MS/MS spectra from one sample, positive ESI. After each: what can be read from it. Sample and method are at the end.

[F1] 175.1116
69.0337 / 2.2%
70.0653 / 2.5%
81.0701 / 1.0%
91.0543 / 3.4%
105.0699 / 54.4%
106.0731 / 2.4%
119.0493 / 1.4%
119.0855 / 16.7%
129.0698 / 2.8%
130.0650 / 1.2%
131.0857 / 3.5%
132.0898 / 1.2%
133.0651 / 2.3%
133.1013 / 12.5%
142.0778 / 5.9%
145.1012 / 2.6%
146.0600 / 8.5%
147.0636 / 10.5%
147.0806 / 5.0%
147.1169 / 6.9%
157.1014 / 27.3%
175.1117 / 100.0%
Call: The ion is C12H15O+. tR 2.4 min.
Peaks:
- m/z 175.1117 C12H15O+ precursor
- m/z 157.1014 C12H13+ (loss of H2O)
- m/z 147.1169 C11H15+ (loss of CO)
- m/z 147.0806 C10H11O+ (loss of C2H4)
- m/z 145.1012 C11H13+ (loss of CH2O)
- m/z 142.0778 C11H10+•
- m/z 133.1013 C10H13+ (loss of C2H2O)
- m/z 133.0651 C9H9O+ (loss of C3H6)
- m/z 131.0857 C10H11+ (loss of C2H4O)
- m/z 129.0698 C10H9+ (loss of C2H6O)
- m/z 119.0855 C9H11+ (loss of C3H4O)
- m/z 105.0699 C8H9+ (loss of C4H6O)
- m/z 91.0543 C7H7+ (loss of C5H8O)
- m/z 69.0337 C4H5O+

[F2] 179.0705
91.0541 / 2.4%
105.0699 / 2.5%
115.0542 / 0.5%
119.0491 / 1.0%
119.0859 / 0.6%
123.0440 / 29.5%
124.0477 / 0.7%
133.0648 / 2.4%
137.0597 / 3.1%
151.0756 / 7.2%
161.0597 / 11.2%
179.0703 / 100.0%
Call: Ion C10H11O3+, likely [M+H]+ of C10H10O3; structure open. tR 2.2 min.
Ranked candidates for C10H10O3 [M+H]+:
- 5,6-dihydroxy-2-methyl-2,3-dihydroinden-1-one, CC1Cc2cc(O)c(O)cc2C1=O 18%
- 3-(3,4-dihydroxyphenyl)-2-methylprop-2-enal, CC(C=O)=Cc1ccc(O)c(O)c1 4%
- 6,7-dihydroxy-3,4-dihydro-2H-naphthalen-1-one, O=C1CCCc2cc(O)c(O)cc21 3%
- none of these 75%
Peaks:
- m/z 179.0703 C10H11O3+ precursor
- m/z 161.0597 C10H9O2+ (loss of H2O)
- m/z 151.0756 C9H11O2+ (loss of CO)
- m/z 137.0597 C8H9O2+ (loss of C2H2O)
- m/z 133.0648 C9H9O+ (loss of CH2O2)
- m/z 123.0440 C7H7O2+ (loss of C3H4O)
- m/z 105.0699 C8H9+ (loss of C2H2O3)
- m/z 91.0541 C7H7+ (loss of C3H4O3)

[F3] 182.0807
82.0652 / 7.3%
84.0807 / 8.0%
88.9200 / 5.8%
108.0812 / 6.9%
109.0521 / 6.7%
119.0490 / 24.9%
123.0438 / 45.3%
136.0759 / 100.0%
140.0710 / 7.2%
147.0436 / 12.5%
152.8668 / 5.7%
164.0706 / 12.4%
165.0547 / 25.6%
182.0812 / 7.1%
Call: Neutral formula C9H11NO3 ([M+H]+); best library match Tyrosine, SMILES c1cc(CC(N)C(=O)O)ccc1O. A positional isomer or stereoisomer could give the same spectrum. Class: Organic acids and derivatives / Carboxylic acids and derivatives. tR 2.1 min.
Peaks:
- m/z 182.0812 C9H12NO3+ precursor
- m/z 165.0547 C9H9O3+ (loss of NH3)
- m/z 147.0436 C9H7O2+ (loss of H2O + NH3)
- m/z 136.0759 C8H10NO+ (loss of CH2O2)
- m/z 123.0438 C7H7O2+ (loss of C2H5NO)
- m/z 119.0490 C8H7O+ (loss of CH5NO2)

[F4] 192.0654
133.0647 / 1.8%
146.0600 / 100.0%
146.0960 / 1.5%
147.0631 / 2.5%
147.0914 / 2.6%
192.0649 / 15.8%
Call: Ion C10H10NO3+, likely [M+H]+ of C10H9NO3; structure open. tR 2.1 min.
Ranked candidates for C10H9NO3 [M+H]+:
- 5-hydroxyindole-3-acetic acid, O=C(O)Cc1c[nH]c2ccc(O)cc12 34%
- (2-oxo-2,3-dihydro-1H-indol-3-yl)acetic acid, O=C(O)CC1C(O)=Nc2ccccc21 4%
- none of these 62%
Peaks:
- m/z 192.0649 C10H10NO3+ precursor
- m/z 146.0600 C9H8NO+ (loss of CH2O2)

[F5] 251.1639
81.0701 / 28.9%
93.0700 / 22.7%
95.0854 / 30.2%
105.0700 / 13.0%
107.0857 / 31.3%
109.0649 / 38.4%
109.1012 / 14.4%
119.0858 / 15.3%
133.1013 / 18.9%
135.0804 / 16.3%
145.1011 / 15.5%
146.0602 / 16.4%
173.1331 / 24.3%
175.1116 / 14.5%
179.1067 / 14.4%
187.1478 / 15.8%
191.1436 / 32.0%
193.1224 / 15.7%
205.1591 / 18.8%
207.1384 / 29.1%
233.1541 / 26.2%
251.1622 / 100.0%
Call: No confident match or formula. tR 2.4 min.

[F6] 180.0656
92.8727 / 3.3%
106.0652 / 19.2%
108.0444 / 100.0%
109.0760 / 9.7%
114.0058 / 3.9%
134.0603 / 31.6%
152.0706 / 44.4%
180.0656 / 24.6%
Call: The ion is C9H10NO3+. tR 1.2 min.
Ranked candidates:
- 2-[2-formyl-5-(hydroxymethyl)pyrrol-1-yl]propanoic acid, CC(C(=O)O)n1c(C=O)ccc1CO as [M+H-H2O]+ (in silico) 17%
- CC1C(=O)OCc2ccc(C=O)n21 as [M+H]+ 4%
- none of these 79%
Peaks:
- m/z 180.0656 C9H10NO3+ precursor
- m/z 152.0706 C8H10NO2+ (loss of CO)
- m/z 134.0603 C8H8NO+ (loss of CH2O2)
- m/z 108.0444 C6H6NO+ (loss of C3H4O2)
- m/z 106.0652 C7H8N+ (loss of C2H2O3)

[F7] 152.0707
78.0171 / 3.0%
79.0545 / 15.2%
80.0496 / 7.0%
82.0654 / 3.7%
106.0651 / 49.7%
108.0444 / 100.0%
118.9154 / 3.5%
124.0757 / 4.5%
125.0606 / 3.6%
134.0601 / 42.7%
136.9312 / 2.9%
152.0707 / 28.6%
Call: The ion is C8H10NO2+. May be an in-source fragment. tR 1.2 min.
Peaks:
- m/z 152.0707 C8H10NO2+ precursor
- m/z 134.0601 C8H8NO+ (loss of H2O)
- m/z 124.0757 C7H10NO+ (loss of CO)
- m/z 108.0444 C6H6NO+ (loss of C2H4O)
- m/z 106.0651 C7H8N+ (loss of CH2O2)
- m/z 80.0496 C5H6N+ (loss of C3H4O2)
- m/z 79.0545 C6H7+ (loss of C2H3NO2)

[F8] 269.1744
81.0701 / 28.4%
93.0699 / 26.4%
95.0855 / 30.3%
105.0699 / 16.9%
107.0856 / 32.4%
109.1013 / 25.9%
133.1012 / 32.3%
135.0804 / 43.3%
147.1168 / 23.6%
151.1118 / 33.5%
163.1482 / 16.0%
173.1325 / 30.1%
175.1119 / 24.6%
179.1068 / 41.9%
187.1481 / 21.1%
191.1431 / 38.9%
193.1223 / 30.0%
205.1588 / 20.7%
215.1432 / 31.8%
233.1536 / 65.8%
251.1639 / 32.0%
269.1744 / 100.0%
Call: Ion C15H25O4+, likely [M+H]+ of C15H24O4; structure open. tR 2.4 min.
Ranked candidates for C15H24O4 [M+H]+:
- Deoxydihydro-artemisinin, CC1CCC2C(C)C(O)OC3OC4(C)CCC1C32O4 10%
- CC1CCC2C(C)COC3OC4(C)CCC1C32OO4 3%
- none of these 87%
Peaks:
- m/z 269.1744 C15H25O4+ precursor
- m/z 251.1639 C15H23O3+ (loss of H2O)
- m/z 233.1536 C15H21O2+ (loss of 2 H2O)
- m/z 215.1432 C15H19O+ (loss of 3 H2O)
- m/z 205.1588 C14H21O+ (loss of CH2O2 + H2O)
- m/z 193.1223 C12H17O2+ (loss of C3H8O2)
- m/z 191.1431 C13H19O+ (loss of C2H6O3)
- m/z 187.1481 C14H19+ (loss of CH6O4)
- m/z 179.1068 C11H15O2+ (loss of C4H10O2)
- m/z 175.1119 C12H15O+ (loss of C3H10O3)
- m/z 173.1325 C13H17+ (loss of C2H8O4)
- m/z 163.1482 C12H19+
- m/z 151.1118 C10H15O+
- m/z 147.1168 C11H15+
- m/z 135.0804 C9H11O+
- m/z 133.1012 C10H13+
- m/z 109.1013 C8H13+
- m/z 107.0856 C8H11+
- m/z 105.0699 C8H9+
- m/z 95.0855 C7H11+
- m/z 93.0699 C7H9+
- m/z 81.0701 C6H9+

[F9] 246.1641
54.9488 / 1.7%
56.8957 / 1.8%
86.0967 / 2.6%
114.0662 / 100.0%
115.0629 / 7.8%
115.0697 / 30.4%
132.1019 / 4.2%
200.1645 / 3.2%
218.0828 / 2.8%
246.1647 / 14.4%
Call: Unassigned. tR 1.1 min.

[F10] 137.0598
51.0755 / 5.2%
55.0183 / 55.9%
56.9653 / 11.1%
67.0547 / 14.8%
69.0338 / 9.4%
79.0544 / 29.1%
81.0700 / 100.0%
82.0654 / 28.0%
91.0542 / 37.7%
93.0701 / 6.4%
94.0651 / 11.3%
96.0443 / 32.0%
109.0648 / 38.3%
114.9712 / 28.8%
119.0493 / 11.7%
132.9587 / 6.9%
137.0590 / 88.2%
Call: The ion is C8H9O2+. tR 1.0 min.
Peaks:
- m/z 137.0590 C8H9O2+ precursor
- m/z 119.0493 C8H7O+ (loss of H2O)
- m/z 109.0648 C7H9O+ (loss of CO)
- m/z 93.0701 C7H9+ (loss of CO2)
- m/z 91.0542 C7H7+ (loss of CH2O2)
- m/z 81.0700 C6H9+ (loss of C2O2)
- m/z 79.0544 C6H7+ (loss of C2H2O2)
- m/z 69.0338 C4H5O+ (loss of C4H4O)
- m/z 67.0547 C5H7+ (loss of C3H2O2)
- m/z 55.0183 C3H3O+ (loss of C5H6O)

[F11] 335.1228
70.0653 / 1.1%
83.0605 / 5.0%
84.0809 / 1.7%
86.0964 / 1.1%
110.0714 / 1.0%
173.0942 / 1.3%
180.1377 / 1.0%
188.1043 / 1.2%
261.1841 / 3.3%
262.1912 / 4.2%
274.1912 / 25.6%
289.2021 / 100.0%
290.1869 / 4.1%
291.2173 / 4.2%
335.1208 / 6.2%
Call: Unassigned. tR 2.3 min.

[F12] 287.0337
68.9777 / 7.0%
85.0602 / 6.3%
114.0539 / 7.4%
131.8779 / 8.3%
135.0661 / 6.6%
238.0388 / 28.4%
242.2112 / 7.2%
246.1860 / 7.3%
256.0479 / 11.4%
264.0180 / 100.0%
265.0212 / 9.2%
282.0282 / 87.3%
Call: Not annotated. tR 1.6 min.

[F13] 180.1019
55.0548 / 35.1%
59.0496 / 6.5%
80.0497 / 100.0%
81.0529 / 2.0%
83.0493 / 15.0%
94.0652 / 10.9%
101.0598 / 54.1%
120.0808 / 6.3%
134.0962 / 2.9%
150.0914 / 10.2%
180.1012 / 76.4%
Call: The ion is C10H14NO2+. tR 2.4 min.
Ranked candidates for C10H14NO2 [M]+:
- carboxybutylpyridinium, O=C(O)CCCC[n+]1ccccc1 29%
- none of these 71%
Peaks:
- m/z 180.1012 C10H14NO2+ precursor
- m/z 150.0914 C9H12NO+ (loss of CH2O)
- m/z 120.0808 C8H10N+ (loss of C2H4O2)
- m/z 101.0598 C5H9O2+ (loss of C5H5N)
- m/z 94.0652 C6H8N+ (loss of C4H6O2)
- m/z 83.0493 C5H7O+ (loss of C5H7NO)
- m/z 80.0497 C5H6N+
- m/z 59.0496 C3H7O+
- m/z 55.0548 C4H7+

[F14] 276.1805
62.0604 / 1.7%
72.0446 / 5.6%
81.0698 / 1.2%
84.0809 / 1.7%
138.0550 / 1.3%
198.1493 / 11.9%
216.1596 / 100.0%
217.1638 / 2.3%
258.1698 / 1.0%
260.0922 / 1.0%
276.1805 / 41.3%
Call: Ion C13H26NO5+, likely [M+H]+ of C13H25NO5; structure open. tR 2.3 min.
Peaks:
- m/z 276.1805 C13H26NO5+ precursor
- m/z 216.1596 C11H22NO3+ (loss of C2H4O2)
- m/z 198.1493 C11H20NO2+ (loss of C2H6O3)
- m/z 72.0446 C3H6NO+

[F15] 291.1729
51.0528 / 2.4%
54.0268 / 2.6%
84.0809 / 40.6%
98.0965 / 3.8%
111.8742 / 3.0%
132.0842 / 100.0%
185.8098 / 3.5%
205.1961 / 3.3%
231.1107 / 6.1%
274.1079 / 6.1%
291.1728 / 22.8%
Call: Ion C13H27N2O3S+, likely [M+H]+ of C13H26N2O3S; structure open. Class: Carboxylic acids and derivatives. tR 2.3 min.
Peaks:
- m/z 291.1728 C13H27N2O3S+ precursor
- m/z 132.0842 C6H14NS+
- m/z 84.0809 C5H10N+

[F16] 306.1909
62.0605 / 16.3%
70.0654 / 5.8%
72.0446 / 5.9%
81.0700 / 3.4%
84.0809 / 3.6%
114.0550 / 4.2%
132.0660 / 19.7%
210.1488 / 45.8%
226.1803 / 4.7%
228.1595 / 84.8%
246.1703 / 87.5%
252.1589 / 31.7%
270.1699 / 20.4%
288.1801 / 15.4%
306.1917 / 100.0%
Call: Ion C14H28NO6+, likely [M+H]+ of C14H27NO6; structure open. tR 2.3 min.
Peaks:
- m/z 306.1917 C14H28NO6+ precursor
- m/z 288.1801 C14H26NO5+ (loss of H2O)
- m/z 270.1699 C14H24NO4+ (loss of 2 H2O)
- m/z 252.1589 C14H22NO3+ (loss of 3 H2O)
- m/z 246.1703 C12H24NO4+ (loss of C2H4O2)
- m/z 228.1595 C12H22NO3+ (loss of C2H6O3)
- m/z 226.1803 C13H24NO2+ (loss of CH4O4)
- m/z 210.1488 C12H20NO2+ (loss of C2H8O4)
- m/z 132.0660 C5H10NO3+
- m/z 114.0550 C5H8NO2+
- m/z 84.0809 C5H10N+
- m/z 72.0446 C3H6NO+
- m/z 70.0654 C4H8N+
- m/z 62.0605 C2H8NO+

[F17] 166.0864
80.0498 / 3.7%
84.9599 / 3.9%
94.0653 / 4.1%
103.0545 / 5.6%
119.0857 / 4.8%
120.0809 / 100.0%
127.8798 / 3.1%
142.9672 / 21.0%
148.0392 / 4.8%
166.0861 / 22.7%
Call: Ion C9H12NO2+, likely [M+H]+ of C9H11NO2; structure open. Class: Carboxylic acids and derivatives. tR 1.0 min.
Ranked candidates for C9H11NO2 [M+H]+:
- Phenylalanine, NC(Cc1ccccc1)C(=O)O 48%
- none of these 52%
Peaks:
- m/z 166.0861 C9H12NO2+ precursor
- m/z 120.0809 C8H10N+ (loss of CH2O2)
- m/z 103.0545 C8H7+ (loss of CH5NO2)
- m/z 94.0653 C6H8N+ (loss of C3H4O2)

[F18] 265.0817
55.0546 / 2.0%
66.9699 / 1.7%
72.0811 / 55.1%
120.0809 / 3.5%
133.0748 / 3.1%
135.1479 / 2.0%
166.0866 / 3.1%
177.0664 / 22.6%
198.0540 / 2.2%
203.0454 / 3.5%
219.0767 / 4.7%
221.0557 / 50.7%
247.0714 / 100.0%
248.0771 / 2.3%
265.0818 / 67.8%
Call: Ion formula probably C12H13N2O5+. tR 2.0 min.
Peaks:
- m/z 265.0818 C12H13N2O5+ precursor
- m/z 247.0714 C12H11N2O4+ (loss of H2O)
- m/z 221.0557 C10H9N2O4+ (loss of C2H4O)
- m/z 219.0767 C11H11N2O3+ (loss of CH2O2)
- m/z 177.0664 C9H9N2O2+ (loss of C3H4O3)

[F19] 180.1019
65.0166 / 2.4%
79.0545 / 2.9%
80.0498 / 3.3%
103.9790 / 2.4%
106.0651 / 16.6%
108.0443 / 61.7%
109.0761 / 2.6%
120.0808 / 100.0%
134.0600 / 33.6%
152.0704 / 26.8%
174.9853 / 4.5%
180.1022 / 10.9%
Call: Ion C10H14NO2+, likely [M+H]+ of C10H13NO2; structure open. tR 1.4 min.
Ranked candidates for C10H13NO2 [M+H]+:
- N-[4-(2-hydroxyethyl)phenyl]acetamide, CC(=O)Nc1ccc(CCO)cc1 6%
- Methyl l-phenylalaninate, COC(=O)C(N)Cc1ccccc1 4%
- none of these 90%
Peaks:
- m/z 180.1022 C10H14NO2+ precursor
- m/z 152.0704 C8H10NO2+ (loss of C2H4)
- m/z 134.0600 C8H8NO+ (loss of C2H6O)
- m/z 120.0808 C8H10N+ (loss of C2H4O2)
- m/z 108.0443 C6H6NO+ (loss of C4H8O)
- m/z 106.0651 C7H8N+ (loss of C3H6O2)

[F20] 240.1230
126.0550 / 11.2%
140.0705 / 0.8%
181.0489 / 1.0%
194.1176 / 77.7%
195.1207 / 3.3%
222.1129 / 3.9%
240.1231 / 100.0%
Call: Ion C12H18NO4+, likely [M+H]+ of C12H17NO4; structure open. Class: Carboxylic acids and derivatives. tR 2.3 min.
Peaks:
- m/z 240.1231 C12H18NO4+ precursor
- m/z 222.1129 C12H16NO3+ (loss of H2O)
- m/z 194.1176 C11H16NO2+ (loss of CH2O2)
- m/z 126.0550 C6H8NO2+

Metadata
Source: Mus musculus
MS platform: Q Exactive
Time: day 48
Material: feces
Method: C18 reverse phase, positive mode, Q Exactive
Setting: normal light:dark cycle
Social defeat: SHC
Treatment: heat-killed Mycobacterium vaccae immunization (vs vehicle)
Strain: C57BL/6N
Latitude and longitude as deposited: 40.10 N, 107.25 W
Study: ONR Primary - Stool
Repository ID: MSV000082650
